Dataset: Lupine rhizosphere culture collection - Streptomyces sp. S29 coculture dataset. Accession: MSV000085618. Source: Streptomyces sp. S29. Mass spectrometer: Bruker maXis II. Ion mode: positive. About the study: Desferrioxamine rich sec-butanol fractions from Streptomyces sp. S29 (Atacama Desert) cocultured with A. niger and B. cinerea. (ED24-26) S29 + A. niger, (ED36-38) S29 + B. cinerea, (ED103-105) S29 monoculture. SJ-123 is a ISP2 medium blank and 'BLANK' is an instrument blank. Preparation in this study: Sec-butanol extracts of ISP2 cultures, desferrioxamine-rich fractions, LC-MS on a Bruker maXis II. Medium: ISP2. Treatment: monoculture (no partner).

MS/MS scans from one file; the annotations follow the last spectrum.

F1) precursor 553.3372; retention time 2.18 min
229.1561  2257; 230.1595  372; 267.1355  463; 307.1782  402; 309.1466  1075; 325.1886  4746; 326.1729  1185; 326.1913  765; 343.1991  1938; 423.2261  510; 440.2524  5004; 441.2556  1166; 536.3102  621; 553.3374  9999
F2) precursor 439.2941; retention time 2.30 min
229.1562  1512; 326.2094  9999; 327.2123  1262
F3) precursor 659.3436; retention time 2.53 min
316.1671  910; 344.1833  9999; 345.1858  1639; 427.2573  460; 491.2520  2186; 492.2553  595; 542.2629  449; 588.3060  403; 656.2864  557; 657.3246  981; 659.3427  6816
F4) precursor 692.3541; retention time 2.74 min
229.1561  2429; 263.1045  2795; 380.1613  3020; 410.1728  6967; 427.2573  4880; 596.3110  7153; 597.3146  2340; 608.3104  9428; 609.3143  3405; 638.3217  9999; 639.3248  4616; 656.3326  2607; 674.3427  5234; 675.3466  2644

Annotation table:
F1 (553.3372): Ion C26H45N6O7+, likely [M+H]+ of C26H44N6O7; structure open.
Peak formulas, by exact mass: 267.1355: C14H15N6+; 326.1729: C17H26O6+•; 536.3102: C26H42N5O7+ loss of NH3; 553.3374: precursor
F2 (439.2941): Ion C22H39N4O5+, likely [M+H]+ of C22H38N4O5; structure open.
Chance of each structure for C22H38N4O5 [M+H]+: CC(C)CC(N)C(=O)N1CCCC1C(=O)N1CCCC1C(=O)NC(CC(C)C)C(=O)O 0.06; CCC(C)C(N)C(=O)N1CCCC1C(=O)N1CCCC1C(=O)NC(CC(C)C)C(=O)O (in silico) 0.05; CCC(C)C(N)C(=O)N1CCCC1C(=O)N1CCCC1C(=O)NC(C(=O)O)C(C)CC (in silico) 0.04; not listed 0.85
F3 (659.3436): Ion C32H47N6O9+, likely [M+H]+ of C32H46N6O9; structure open.
Peak formulas, by exact mass: 542.2629: C27H36N5O7+; 659.3427: precursor
F4 (692.3541): Formula only (level 4): C39H47F2N3O6, [M+H]+.
Peak formulas, by exact mass: 638.3217: C39H42F2N3O3+ loss of 3 H2O; 656.3326: C39H44F2N3O4+ loss of 2 H2O; 674.3427: C39H46F2N3O5+ loss of H2O; 675.3466: C39H47F2N3O5+•
